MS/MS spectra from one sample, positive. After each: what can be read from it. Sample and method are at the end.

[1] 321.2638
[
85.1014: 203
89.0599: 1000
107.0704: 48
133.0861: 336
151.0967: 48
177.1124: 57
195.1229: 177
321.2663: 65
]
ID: Composition C17H37O5+; not identified further. (p = 1.00). Retention time: 607 s.
Peaks:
- 85.1014 C6H13+
- 107.0704 C4H11O3+
- 151.0967 C6H15O4+
- 195.1229 C8H19O5+
- 321.2663 C17H37O5+ (precursor)

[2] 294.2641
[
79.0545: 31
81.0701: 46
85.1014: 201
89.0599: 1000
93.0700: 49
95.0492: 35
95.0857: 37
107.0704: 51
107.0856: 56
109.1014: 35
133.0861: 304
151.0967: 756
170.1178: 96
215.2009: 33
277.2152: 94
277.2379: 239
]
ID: Ion C15H36NO4+, likely [M+NH4]+ of C15H32O4; structure open. Class: Organooxygen compounds. (p = 0.97). Retention time: 607 s.
Ranked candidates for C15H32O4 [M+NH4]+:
- 2-[2-(2-nonoxyethoxy)ethoxy]ethanol, CCCCCCCCCOCCOCCOCCO, p=0.45
- 2-[2-[2-(7-methyloctoxy)ethoxy]ethoxy]ethanol, CC(C)CCCCCCOCCOCCOCCO, p=0.04
- something else, p=0.51
Peaks:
- 81.0701 C6H9+
- 85.1014 C6H13+
- 93.0700 C7H9+
- 107.0704 C4H11O3+
- 107.0856 C8H11+
- 151.0967 C6H15O4+
- 277.2379 C15H33O4+ (loss of NH3)

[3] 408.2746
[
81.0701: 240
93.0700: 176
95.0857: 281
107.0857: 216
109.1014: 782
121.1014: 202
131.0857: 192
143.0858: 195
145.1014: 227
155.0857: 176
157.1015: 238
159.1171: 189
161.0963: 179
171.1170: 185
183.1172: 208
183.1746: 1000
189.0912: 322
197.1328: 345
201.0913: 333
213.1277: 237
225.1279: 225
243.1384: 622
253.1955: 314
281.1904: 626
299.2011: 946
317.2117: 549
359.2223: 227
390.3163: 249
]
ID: Ion C23H38NO5+, likely [M+NH4]+ of C23H34O5; structure open. (p = 0.98). Retention time: 608 s.
Peaks:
- 81.0701 C6H9+
- 93.0700 C7H9+
- 95.0857 C7H11+
- 107.0857 C8H11+
- 109.1014 C8H13+
- 121.1014 C9H13+
- 131.0857 C10H11+
- 143.0858 C11H11+
- 145.1014 C11H13+
- 155.0857 C12H11+
- 157.1015 C12H13+
- 159.1171 C12H15+
- 161.0963 C11H13O+
- 171.1170 C13H15+
- 183.1172 C14H15+
- 183.1746 C12H23O+
- 189.0912 C12H13O2+
- 197.1328 C15H17+
- 201.0913 C13H13O2+
- 213.1277 C15H17O+
- 281.1904 C20H25O+
- 299.2011 C20H27O2+
- 317.2117 C20H29O3+ (loss of C3H9NO2)
- 359.2223 C22H31O4+ (loss of CH7NO)

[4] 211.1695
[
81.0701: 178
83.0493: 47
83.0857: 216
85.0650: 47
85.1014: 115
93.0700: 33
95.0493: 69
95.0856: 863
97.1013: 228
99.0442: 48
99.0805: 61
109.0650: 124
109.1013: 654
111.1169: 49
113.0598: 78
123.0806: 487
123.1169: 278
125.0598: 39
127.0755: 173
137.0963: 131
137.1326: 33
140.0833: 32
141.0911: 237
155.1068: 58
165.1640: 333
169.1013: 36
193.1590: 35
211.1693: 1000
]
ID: Ion C13H23O2+, likely [M+H]+ of C13H22O2; structure open. (p = 0.99). Retention time: 611 s.
Peaks:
- 81.0701 C6H9+
- 83.0493 C5H7O+
- 83.0857 C6H11+
- 85.0650 C5H9O+
- 85.1014 C6H13+
- 95.0493 C6H7O+
- 95.0856 C7H11+
- 97.1013 C7H13+
- 99.0442 C5H7O2+
- 99.0805 C6H11O+
- 109.0650 C7H9O+
- 109.1013 C8H13+
- 111.1169 C8H15+
- 113.0598 C6H9O2+ (loss of C7H14)
- 123.0806 C8H11O+ (loss of C5H12O)
- 123.1169 C9H15+ (loss of C4H8O2)
- 125.0598 C7H9O2+ (loss of C6H14)
- 127.0755 C7H11O2+ (loss of C6H12)
- 137.0963 C9H13O+ (loss of C4H10O)
- 141.0911 C8H13O2+ (loss of C5H10)
- 155.1068 C9H15O2+ (loss of C4H8)
- 165.1640 C12H21+ (loss of CH2O2)
- 193.1590 C13H21O+ (loss of H2O)
- 211.1693 C13H23O2+ (precursor)

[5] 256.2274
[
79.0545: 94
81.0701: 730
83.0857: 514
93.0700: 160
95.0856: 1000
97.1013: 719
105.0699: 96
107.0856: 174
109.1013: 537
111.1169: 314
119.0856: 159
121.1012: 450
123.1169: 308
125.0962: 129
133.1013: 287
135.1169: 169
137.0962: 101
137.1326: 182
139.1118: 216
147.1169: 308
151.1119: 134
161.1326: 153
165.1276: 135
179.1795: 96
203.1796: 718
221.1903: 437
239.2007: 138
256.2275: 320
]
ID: Composition C15H30NO2+; not identified further. (p = 0.99). Retention time: 612 s.
Peaks:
- 79.0545 C6H7+
- 81.0701 C6H9+
- 83.0857 C6H11+
- 93.0700 C7H9+
- 95.0856 C7H11+
- 97.1013 C7H13+
- 105.0699 C8H9+
- 107.0856 C8H11+
- 109.1013 C8H13+
- 111.1169 C8H15+
- 119.0856 C9H11+
- 121.1012 C9H13+
- 123.1169 C9H15+
- 125.0962 C8H13O+
- 133.1013 C10H13+
- 135.1169 C10H15+
- 137.0962 C9H13O+
- 137.1326 C10H17+
- 139.1118 C9H15O+
- 161.1326 C12H17+ (loss of C3H13NO2)
- 179.1795 C13H23+ (loss of C2H7NO2)
- 203.1796 C15H23+ (loss of 2 H2O + NH3)
- 221.1903 C15H25O+ (loss of H2O + NH3)
- 239.2007 C15H27O2+ (loss of NH3)
- 256.2275 C15H30NO2+ (precursor)

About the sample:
Source given for the study: environmental samples
Instrument: Q Exactive
Study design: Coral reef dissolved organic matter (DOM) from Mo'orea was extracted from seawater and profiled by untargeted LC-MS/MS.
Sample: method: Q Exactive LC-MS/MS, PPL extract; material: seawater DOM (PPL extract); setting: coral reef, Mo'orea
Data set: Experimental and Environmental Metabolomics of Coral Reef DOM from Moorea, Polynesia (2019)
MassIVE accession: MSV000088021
